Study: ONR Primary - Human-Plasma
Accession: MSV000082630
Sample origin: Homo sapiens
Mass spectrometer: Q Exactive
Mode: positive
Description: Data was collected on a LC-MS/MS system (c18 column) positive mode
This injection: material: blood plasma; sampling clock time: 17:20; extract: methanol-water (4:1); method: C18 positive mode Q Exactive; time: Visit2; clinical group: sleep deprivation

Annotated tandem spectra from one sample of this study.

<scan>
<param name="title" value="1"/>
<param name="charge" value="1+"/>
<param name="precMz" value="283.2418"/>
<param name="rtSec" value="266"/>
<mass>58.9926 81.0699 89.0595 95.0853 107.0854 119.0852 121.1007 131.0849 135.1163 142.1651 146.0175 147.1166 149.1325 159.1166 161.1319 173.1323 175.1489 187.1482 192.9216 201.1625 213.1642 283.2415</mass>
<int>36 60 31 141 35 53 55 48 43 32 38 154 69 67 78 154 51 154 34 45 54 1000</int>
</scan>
Ion formula C21H31+; adduct and structure open.
Chance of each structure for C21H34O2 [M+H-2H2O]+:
- C=CC1CCC2C3C(O)CC4CC(O)CCC4(C)C3CCC12C 0.15
- C=CC1CCC2C3CCC4CC(O)CCC4(C)C3CC(O)C12C 0.09
- not listed 0.76
Peak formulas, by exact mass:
- m/z 81.0699 C6H9+
- m/z 95.0853 C7H11+
- m/z 107.0854 C8H11+
- m/z 119.0852 C9H11+
- m/z 121.1007 C9H13+
- m/z 131.0849 C10H11+
- m/z 135.1163 C10H15+
- m/z 147.1166 C11H15+
- m/z 149.1325 C11H17+
- m/z 159.1166 C12H15+
- m/z 161.1319 C12H17+
- m/z 173.1323 C13H17+
- m/z 175.1489 C13H19+
- m/z 187.1482 C14H19+ loss of C7H12
- m/z 213.1642 C16H21+ loss of C5H10
- m/z 283.2415 C21H31+ (precursor)

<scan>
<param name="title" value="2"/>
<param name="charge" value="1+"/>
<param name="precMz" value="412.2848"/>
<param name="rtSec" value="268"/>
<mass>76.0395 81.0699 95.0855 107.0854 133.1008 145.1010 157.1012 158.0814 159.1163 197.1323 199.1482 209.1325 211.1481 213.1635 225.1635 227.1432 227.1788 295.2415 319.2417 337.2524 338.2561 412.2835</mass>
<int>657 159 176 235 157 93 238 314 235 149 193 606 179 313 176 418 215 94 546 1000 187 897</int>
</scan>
Ion formula C26H38NO3+; adduct and structure open. Class: Steroids and steroid derivatives.
Peak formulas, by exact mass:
- m/z 76.0395 C2H6NO2+
- m/z 81.0699 C6H9+
- m/z 95.0855 C7H11+
- m/z 107.0854 C8H11+
- m/z 133.1008 C10H13+
- m/z 145.1010 C11H13+
- m/z 157.1012 C12H13+
- m/z 158.0814 C7H12NO3+
- m/z 159.1163 C12H15+
- m/z 197.1323 C15H17+
- m/z 199.1482 C15H19+
- m/z 209.1325 C16H17+
- m/z 211.1481 C16H19+
- m/z 213.1635 C16H21+
- m/z 225.1635 C17H21+
- m/z 227.1432 C16H19O+
- m/z 227.1788 C17H23+
- m/z 295.2415 C22H31+
- m/z 319.2417 C24H31+ loss of C2H7NO3
- m/z 337.2524 C24H33O+ loss of C2H5NO2
- m/z 412.2835 C26H38NO3+ (precursor)

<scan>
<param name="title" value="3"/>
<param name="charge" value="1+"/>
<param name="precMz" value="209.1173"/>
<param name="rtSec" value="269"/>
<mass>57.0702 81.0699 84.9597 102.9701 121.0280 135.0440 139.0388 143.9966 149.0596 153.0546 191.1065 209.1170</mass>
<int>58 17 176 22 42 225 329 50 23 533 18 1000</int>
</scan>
Ion formula C12H17O3+; adduct and structure open.
Peak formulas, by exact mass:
- m/z 57.0702 C4H9+
- m/z 121.0280 C7H5O2+ loss of C5H12O
- m/z 135.0440 C8H7O2+ loss of C4H10O
- m/z 139.0388 C7H7O3+ loss of C5H10
- m/z 149.0596 C9H9O2+ loss of C3H8O
- m/z 153.0546 C8H9O3+ loss of C4H8
- m/z 209.1170 C12H17O3+ (precursor)

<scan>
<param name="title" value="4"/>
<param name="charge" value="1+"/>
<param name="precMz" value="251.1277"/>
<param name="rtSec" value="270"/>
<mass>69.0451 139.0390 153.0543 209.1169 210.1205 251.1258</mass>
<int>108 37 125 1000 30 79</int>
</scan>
Ion formula C14H19O4+; adduct and structure open.
Chance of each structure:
- CCCCCc1oc(CCC(=O)O)c(C(=O)O)c1C as [M+H-H2O]+ 0.12
- (7-methoxy-2,2-dimethyl-3,4-dihydrochromen-6-yl) acetate, COc1cc2c(cc1OC(C)=O)CCC(C)(C)O2 as [M+H]+ 0.10
- not listed 0.78
Peak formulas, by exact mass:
- m/z 153.0543 C8H9O3+ loss of C6H10O
- m/z 209.1169 C12H17O3+ loss of C2H2O
- m/z 251.1258 C14H19O4+ (precursor)

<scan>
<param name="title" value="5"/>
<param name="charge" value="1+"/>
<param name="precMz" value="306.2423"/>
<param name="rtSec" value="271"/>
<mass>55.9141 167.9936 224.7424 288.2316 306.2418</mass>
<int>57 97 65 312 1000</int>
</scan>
Ion formula C19H32NO2+; adduct and structure open.
Peak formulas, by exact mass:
- m/z 288.2316 C19H30NO+ loss of H2O
- m/z 306.2418 C19H32NO2+ (precursor)

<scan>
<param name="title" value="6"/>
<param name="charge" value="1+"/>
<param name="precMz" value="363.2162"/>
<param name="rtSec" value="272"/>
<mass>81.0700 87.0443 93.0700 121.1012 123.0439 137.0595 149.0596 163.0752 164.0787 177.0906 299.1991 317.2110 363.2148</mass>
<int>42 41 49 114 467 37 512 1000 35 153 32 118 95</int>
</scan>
Ion formula C21H31O5+; adduct and structure open.
Peak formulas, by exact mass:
- m/z 81.0700 C6H9+
- m/z 87.0443 C4H7O2+
- m/z 93.0700 C7H9+
- m/z 121.1012 C9H13+
- m/z 123.0439 C7H7O2+
- m/z 149.0596 C9H9O2+
- m/z 163.0752 C10H11O2+
- m/z 177.0906 C11H13O2+
- m/z 317.2110 C20H29O3+ loss of CH2O2
- m/z 363.2148 C21H31O5+ (precursor)

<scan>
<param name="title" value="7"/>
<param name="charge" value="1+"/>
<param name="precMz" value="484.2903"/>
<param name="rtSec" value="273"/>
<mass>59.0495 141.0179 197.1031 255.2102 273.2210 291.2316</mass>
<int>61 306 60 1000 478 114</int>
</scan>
Ion formula C25H42NO8+; adduct and structure open. Class: Steroids and steroid derivatives.
Peak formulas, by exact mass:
- m/z 59.0495 C3H7O+
- m/z 141.0179 C6H5O4+
- m/z 255.2102 C19H27+
- m/z 273.2210 C19H29O+
- m/z 291.2316 C19H31O2+

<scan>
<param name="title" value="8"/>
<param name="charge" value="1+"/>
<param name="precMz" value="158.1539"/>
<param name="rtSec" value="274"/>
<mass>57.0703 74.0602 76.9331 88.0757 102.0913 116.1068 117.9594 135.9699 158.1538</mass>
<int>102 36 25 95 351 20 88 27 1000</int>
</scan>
C9H20NO+; most likely C9H19NO as [M+H]+. No structure assigned.
Peak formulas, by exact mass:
- m/z 57.0703 C4H9+
- m/z 74.0602 C3H8NO+ loss of C6H12
- m/z 88.0757 C4H10NO+ loss of C5H10
- m/z 102.0913 C5H12NO+ loss of C4H8
- m/z 116.1068 C6H14NO+ loss of C3H6
- m/z 158.1538 C9H20NO+ (precursor)

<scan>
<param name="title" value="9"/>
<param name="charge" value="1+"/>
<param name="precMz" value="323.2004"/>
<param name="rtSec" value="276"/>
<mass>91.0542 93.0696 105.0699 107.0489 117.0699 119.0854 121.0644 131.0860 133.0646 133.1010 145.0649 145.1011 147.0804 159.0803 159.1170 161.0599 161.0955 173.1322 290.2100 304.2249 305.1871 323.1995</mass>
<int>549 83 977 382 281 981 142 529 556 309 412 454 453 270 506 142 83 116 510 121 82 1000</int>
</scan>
Ion formula C22H27O2+; adduct and structure open.
Peak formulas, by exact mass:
- m/z 91.0542 C7H7+
- m/z 93.0696 C7H9+
- m/z 105.0699 C8H9+
- m/z 107.0489 C7H7O+
- m/z 117.0699 C9H9+
- m/z 119.0854 C9H11+
- m/z 121.0644 C8H9O+
- m/z 131.0860 C10H11+
- m/z 133.0646 C9H9O+
- m/z 133.1010 C10H13+
- m/z 145.0649 C10H9O+
- m/z 145.1011 C11H13+
- m/z 147.0804 C10H11O+
- m/z 159.0803 C11H11O+
- m/z 159.1170 C12H15+
- m/z 161.0599 C10H9O2+
- m/z 161.0955 C11H13O+
- m/z 173.1322 C13H17+
- m/z 323.1995 C22H27O2+ (precursor)

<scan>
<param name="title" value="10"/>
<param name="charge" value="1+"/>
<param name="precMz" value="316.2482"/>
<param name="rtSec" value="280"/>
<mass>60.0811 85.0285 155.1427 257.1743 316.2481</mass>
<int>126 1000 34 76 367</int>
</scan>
Level 3: CAR 10:0 | C17H33NO4 | [M+H]+. Branching and the place of the chain on the backbone are not determined.
Peak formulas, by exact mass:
- m/z 60.0811 C3H10N+
- m/z 85.0285 C4H5O2+
- m/z 257.1743 C14H25O4+ loss of C3H9N
- m/z 316.2481 C17H34NO4+ (precursor)

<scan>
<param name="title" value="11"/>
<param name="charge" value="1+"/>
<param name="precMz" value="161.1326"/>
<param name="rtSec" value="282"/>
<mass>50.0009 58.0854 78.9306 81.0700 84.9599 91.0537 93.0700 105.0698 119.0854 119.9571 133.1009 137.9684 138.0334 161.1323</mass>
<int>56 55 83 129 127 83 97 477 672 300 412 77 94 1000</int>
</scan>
Ion formula C12H17+; adduct and structure open.
Chance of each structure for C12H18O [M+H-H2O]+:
- CC1(C)C2CC=C(C3(O)CC3)C1C2 0.10
- 2-ethenyl-6-ethylidenebicyclo[2.2.2]octan-2-ol, C=CC1(O)CC2CCC1C(=CC)C2 0.08
- not listed 0.82
Peak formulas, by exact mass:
- m/z 81.0700 C6H9+ loss of C6H8
- m/z 91.0537 C7H7+ loss of C5H10
- m/z 93.0700 C7H9+ loss of C5H8
- m/z 105.0698 C8H9+ loss of C4H8
- m/z 119.0854 C9H11+ loss of C3H6
- m/z 133.1009 C10H13+ loss of C2H4
- m/z 161.1323 C12H17+ (precursor)

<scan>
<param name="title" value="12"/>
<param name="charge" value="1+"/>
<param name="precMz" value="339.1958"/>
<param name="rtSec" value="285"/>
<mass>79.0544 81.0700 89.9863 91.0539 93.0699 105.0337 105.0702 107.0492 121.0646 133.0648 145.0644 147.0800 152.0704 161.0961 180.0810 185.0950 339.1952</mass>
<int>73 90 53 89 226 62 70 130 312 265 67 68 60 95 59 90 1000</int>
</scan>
Ion formula C22H27O3+; adduct and structure open.
Chance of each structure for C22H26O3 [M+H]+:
- C#CC1(O)CCC2C3CCc4cc(OC(C)=O)ccc4C3CCC21C 0.07
- C#CC1(OC(C)=O)CCC2C3CCc4cc(O)ccc4C3CCC21C 0.05
- CC12CCC3c4ccc(O)cc4CCC3C1CCC21CC=CC(=O)O1 0.04
- not listed 0.84
Peak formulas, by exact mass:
- m/z 79.0544 C6H7+
- m/z 81.0700 C6H9+
- m/z 91.0539 C7H7+
- m/z 93.0699 C7H9+
- m/z 105.0337 C7H5O+
- m/z 105.0702 C8H9+
- m/z 107.0492 C7H7O+
- m/z 121.0646 C8H9O+
- m/z 133.0648 C9H9O+
- m/z 145.0644 C10H9O+
- m/z 147.0800 C10H11O+
- m/z 161.0961 C11H13O+
- m/z 185.0950 C13H13O+
- m/z 339.1952 C22H27O3+ (precursor)

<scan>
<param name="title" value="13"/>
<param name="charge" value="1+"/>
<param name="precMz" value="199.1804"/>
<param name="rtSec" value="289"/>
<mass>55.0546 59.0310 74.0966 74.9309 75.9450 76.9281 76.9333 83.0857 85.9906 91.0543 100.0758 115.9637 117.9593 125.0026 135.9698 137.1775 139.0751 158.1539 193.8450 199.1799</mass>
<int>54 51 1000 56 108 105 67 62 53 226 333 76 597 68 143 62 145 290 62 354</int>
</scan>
C11H23N2O+; most likely C11H22N2O as [M+H]+. No structure assigned. Class: Organic carbonic acids and derivatives.
Chance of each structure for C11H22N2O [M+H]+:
- 3-cyclohexyl-1,1-diethylurea, CCN(CC)C(=O)NC1CCCCC1 0.38
- not listed 0.62
Peak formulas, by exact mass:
- m/z 55.0546 C4H7+
- m/z 74.0966 C4H12N+
- m/z 83.0857 C6H11+
- m/z 91.0543 C7H7+
- m/z 100.0758 C5H10NO+ loss of C6H13N
- m/z 158.1539 C9H20NO+ loss of C2H3N
- m/z 199.1799 C11H23N2O+ (precursor)

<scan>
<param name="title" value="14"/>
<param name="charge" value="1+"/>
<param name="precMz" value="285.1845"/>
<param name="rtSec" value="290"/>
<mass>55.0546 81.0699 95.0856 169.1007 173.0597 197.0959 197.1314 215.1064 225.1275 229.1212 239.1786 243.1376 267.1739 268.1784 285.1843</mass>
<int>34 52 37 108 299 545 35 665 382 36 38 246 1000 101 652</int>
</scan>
Ion formula C19H25O2+; adduct and structure open.
Peak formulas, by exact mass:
- m/z 81.0699 C6H9+
- m/z 169.1007 C13H13+
- m/z 173.0597 C11H9O2+
- m/z 197.0959 C14H13O+ loss of C5H12O
- m/z 215.1064 C14H15O2+ loss of C5H10
- m/z 225.1275 C16H17O+ loss of C3H8O
- m/z 243.1376 C16H19O2+ loss of C3H6
- m/z 267.1739 C19H23O+ loss of H2O
- m/z 285.1843 C19H25O2+ (precursor)

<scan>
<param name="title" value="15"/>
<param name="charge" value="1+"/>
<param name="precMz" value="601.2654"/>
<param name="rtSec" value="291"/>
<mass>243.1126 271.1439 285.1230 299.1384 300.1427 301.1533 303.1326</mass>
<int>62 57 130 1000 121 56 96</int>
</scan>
Ion formula C33H37N4O7+; adduct and structure open. Class: Tetrapyrroles and derivatives.
Peak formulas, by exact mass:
- m/z 243.1126 C14H15N2O2+
- m/z 271.1439 C16H19N2O2+
- m/z 285.1230 C16H17N2O3+
- m/z 299.1384 C17H19N2O3+

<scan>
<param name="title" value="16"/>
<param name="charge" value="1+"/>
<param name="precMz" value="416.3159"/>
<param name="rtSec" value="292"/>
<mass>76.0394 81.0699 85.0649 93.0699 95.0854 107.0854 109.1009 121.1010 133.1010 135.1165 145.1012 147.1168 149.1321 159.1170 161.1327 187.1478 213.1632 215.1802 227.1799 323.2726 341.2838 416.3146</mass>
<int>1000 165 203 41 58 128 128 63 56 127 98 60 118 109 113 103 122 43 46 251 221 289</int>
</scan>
Ion formula C26H42NO3+; adduct and structure open.
Peak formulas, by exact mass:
- m/z 76.0394 C2H6NO2+
- m/z 81.0699 C6H9+
- m/z 85.0649 C5H9O+
- m/z 93.0699 C7H9+
- m/z 95.0854 C7H11+
- m/z 107.0854 C8H11+
- m/z 109.1009 C8H13+
- m/z 121.1010 C9H13+
- m/z 133.1010 C10H13+
- m/z 135.1165 C10H15+
- m/z 145.1012 C11H13+
- m/z 147.1168 C11H15+
- m/z 149.1321 C11H17+
- m/z 159.1170 C12H15+
- m/z 161.1327 C12H17+
- m/z 187.1478 C14H19+
- m/z 213.1632 C16H21+
- m/z 215.1802 C16H23+
- m/z 227.1799 C17H23+
- m/z 323.2726 C24H35+ loss of C2H7NO3
- m/z 341.2838 C24H37O+ loss of C2H5NO2
- m/z 416.3146 C26H42NO3+ (precursor)

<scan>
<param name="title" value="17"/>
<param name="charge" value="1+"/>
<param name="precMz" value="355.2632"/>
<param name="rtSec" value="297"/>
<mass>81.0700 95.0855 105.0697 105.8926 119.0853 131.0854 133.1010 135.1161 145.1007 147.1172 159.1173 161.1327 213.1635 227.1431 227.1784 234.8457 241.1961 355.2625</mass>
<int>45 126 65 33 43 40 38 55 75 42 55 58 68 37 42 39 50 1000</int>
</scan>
Ion formula C24H35O2+; adduct and structure open.
Chance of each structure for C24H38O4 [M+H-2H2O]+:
- Apocholic acid, CC(CCC(=O)O)C1CCC2=C3CCC4CC(O)CCC4(C)C3CC(O)C21C 0.24
- 7alpha-hydroxy-3-oxo-5beta-cholan-24-oate, CC(CCC(=O)O)C1CCC2C3C(O)CC4CC(=O)CCC4(C)C3CCC12C 0.08
- not listed 0.68
Peak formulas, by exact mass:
- m/z 81.0700 C6H9+
- m/z 95.0855 C7H11+
- m/z 105.0697 C8H9+
- m/z 119.0853 C9H11+
- m/z 131.0854 C10H11+
- m/z 133.1010 C10H13+
- m/z 135.1161 C10H15+
- m/z 145.1007 C11H13+
- m/z 147.1172 C11H15+
- m/z 159.1173 C12H15+
- m/z 161.1327 C12H17+
- m/z 213.1635 C16H21+
- m/z 227.1431 C16H19O+
- m/z 227.1784 C17H23+
- m/z 355.2625 C24H35O2+ (precursor)

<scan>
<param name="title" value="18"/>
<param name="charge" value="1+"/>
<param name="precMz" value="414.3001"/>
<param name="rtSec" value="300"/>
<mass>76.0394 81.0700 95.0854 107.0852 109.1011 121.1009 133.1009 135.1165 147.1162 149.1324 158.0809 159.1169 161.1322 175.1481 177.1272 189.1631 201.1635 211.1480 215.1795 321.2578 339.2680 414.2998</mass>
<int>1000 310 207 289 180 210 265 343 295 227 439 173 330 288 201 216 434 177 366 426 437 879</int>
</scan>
C26H43NO5, seen as [M+H-2H2O]+. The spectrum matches Glycoursodeoxycholic acid, CC12CCC3C(C(O)CC4CC(O)CCC43C)C1CCC2C(C)CCC(=O)NCC(=O)O (MSI level 2).
Peak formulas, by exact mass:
- m/z 76.0394 C2H6NO2+
- m/z 81.0700 C6H9+
- m/z 95.0854 C7H11+
- m/z 107.0852 C8H11+
- m/z 109.1011 C8H13+
- m/z 121.1009 C9H13+
- m/z 133.1009 C10H13+
- m/z 135.1165 C10H15+
- m/z 147.1162 C11H15+
- m/z 149.1324 C11H17+
- m/z 158.0809 C7H12NO3+ (piece *C(C)CCC(=O)NCC(=O)O)
- m/z 159.1169 C12H15+
- m/z 161.1322 C12H17+
- m/z 175.1481 C13H19+
- m/z 177.1272 C12H17O+
- m/z 189.1631 C14H21+
- m/z 201.1635 C15H21+
- m/z 211.1480 C16H19+
- m/z 215.1795 C16H23+
- m/z 321.2578 C24H33+ loss of C2H7NO3
- m/z 339.2680 C24H35O+ loss of C2H5NO2
- m/z 414.2998 C26H40NO3+ (precursor)

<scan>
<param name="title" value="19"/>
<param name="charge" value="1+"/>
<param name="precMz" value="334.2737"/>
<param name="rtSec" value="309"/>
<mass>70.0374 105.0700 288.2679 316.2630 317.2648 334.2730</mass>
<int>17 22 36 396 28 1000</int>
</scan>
Ion formula C21H36NO2+; adduct and structure open.
Peak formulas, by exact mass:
- m/z 105.0700 C8H9+
- m/z 288.2679 C20H34N+ loss of CH2O2
- m/z 316.2630 C21H34NO+ loss of H2O
- m/z 334.2730 C21H36NO2+ (precursor)

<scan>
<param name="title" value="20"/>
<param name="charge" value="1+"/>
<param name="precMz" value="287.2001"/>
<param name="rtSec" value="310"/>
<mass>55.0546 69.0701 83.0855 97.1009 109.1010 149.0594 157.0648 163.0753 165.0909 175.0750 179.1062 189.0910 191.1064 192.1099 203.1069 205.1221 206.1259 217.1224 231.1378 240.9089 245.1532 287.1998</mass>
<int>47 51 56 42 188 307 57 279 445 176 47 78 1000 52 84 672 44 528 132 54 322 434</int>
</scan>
Ion formula C19H27O2+; adduct and structure open. Class: Prenol lipids.
Peak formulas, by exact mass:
- m/z 55.0546 C4H7+
- m/z 69.0701 C5H9+
- m/z 83.0855 C6H11+
- m/z 97.1009 C7H13+
- m/z 109.1010 C8H13+
- m/z 149.0594 C9H9O2+
- m/z 157.0648 C11H9O+
- m/z 163.0753 C10H11O2+
- m/z 165.0909 C10H13O2+
- m/z 175.0750 C11H11O2+
- m/z 179.1062 C11H15O2+
- m/z 189.0910 C12H13O2+ loss of C7H14
- m/z 191.1064 C12H15O2+ loss of C7H12
- m/z 203.1069 C13H15O2+ loss of C6H12
- m/z 205.1221 C13H17O2+ loss of C6H10
- m/z 217.1224 C14H17O2+ loss of C5H10
- m/z 231.1378 C15H19O2+ loss of C4H8
- m/z 245.1532 C16H21O2+ loss of C3H6
- m/z 287.1998 C19H27O2+ (precursor)

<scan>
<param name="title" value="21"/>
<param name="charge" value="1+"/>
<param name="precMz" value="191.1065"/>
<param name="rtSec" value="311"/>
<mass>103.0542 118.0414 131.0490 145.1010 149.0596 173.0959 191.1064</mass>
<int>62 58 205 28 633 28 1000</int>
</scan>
Ion formula C12H15O2+; adduct and structure open.
Peak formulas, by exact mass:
- m/z 103.0542 C8H7+ loss of C4H8O2
- m/z 131.0490 C9H7O+ loss of C3H8O
- m/z 145.1010 C11H13+ loss of CH2O2
- m/z 149.0596 C9H9O2+ loss of C3H6
- m/z 173.0959 C12H13O+ loss of H2O
- m/z 191.1064 C12H15O2+ (precursor)

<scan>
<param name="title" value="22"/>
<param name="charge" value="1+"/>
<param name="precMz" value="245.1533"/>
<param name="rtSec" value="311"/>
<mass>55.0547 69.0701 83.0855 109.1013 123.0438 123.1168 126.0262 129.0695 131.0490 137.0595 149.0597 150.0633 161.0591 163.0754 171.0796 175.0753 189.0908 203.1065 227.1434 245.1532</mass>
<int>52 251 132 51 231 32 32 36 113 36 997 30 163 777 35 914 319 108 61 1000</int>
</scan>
Ion formula C16H21O2+; adduct and structure open.
Peak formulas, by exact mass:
- m/z 55.0547 C4H7+
- m/z 69.0701 C5H9+
- m/z 83.0855 C6H11+
- m/z 109.1013 C8H13+
- m/z 123.0438 C7H7O2+
- m/z 131.0490 C9H7O+
- m/z 149.0597 C9H9O2+ loss of C7H12
- m/z 161.0591 C10H9O2+ loss of C6H12
- m/z 163.0754 C10H11O2+ loss of C6H10
- m/z 175.0753 C11H11O2+ loss of C5H10
- m/z 189.0908 C12H13O2+ loss of C4H8
- m/z 203.1065 C13H15O2+ loss of C3H6
- m/z 227.1434 C16H19O+ loss of H2O
- m/z 245.1532 C16H21O2+ (precursor)

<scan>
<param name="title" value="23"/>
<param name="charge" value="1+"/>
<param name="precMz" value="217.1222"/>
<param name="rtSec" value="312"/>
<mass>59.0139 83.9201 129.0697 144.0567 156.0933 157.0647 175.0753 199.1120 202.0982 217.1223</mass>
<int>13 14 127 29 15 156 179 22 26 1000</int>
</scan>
Ion formula C14H17O2+; adduct and structure open.
Peak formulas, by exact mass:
- m/z 129.0697 C10H9+ loss of C4H8O2
- m/z 144.0567 C10H8O+•
- m/z 157.0647 C11H9O+ loss of C3H8O
- m/z 175.0753 C11H11O2+ loss of C3H6
- m/z 199.1120 C14H15O+ loss of H2O
- m/z 202.0982 C13H14O2+•
- m/z 217.1223 C14H17O2+ (precursor)

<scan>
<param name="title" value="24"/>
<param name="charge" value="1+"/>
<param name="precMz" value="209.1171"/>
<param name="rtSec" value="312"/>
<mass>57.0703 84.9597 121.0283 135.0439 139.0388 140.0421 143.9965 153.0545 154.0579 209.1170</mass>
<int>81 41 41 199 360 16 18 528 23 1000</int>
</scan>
Ion formula C12H17O3+; adduct and structure open.
Peak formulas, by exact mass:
- m/z 57.0703 C4H9+
- m/z 121.0283 C7H5O2+ loss of C5H12O
- m/z 135.0439 C8H7O2+ loss of C4H10O
- m/z 139.0388 C7H7O3+ loss of C5H10
- m/z 153.0545 C8H9O3+ loss of C4H8
- m/z 209.1170 C12H17O3+ (precursor)

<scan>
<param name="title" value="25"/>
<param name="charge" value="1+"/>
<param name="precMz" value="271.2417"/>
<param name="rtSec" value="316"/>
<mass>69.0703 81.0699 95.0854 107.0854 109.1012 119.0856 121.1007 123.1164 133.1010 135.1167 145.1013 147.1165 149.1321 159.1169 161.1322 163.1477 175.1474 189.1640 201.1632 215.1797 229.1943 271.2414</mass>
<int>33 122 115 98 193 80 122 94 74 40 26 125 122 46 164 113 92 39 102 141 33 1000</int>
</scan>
Ion formula C20H31+; adduct and structure open.
Peak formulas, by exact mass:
- m/z 69.0703 C5H9+
- m/z 81.0699 C6H9+
- m/z 95.0854 C7H11+
- m/z 107.0854 C8H11+
- m/z 109.1012 C8H13+
- m/z 119.0856 C9H11+
- m/z 121.1007 C9H13+
- m/z 123.1164 C9H15+
- m/z 133.1010 C10H13+
- m/z 135.1167 C10H15+
- m/z 145.1013 C11H13+
- m/z 147.1165 C11H15+
- m/z 149.1321 C11H17+
- m/z 159.1169 C12H15+
- m/z 161.1322 C12H17+
- m/z 163.1477 C12H19+
- m/z 175.1474 C13H19+ loss of C7H12
- m/z 189.1640 C14H21+ loss of C6H10
- m/z 201.1632 C15H21+ loss of C5H10
- m/z 215.1797 C16H23+ loss of C4H8
- m/z 229.1943 C17H25+ loss of C3H6
- m/z 271.2414 C20H31+ (precursor)
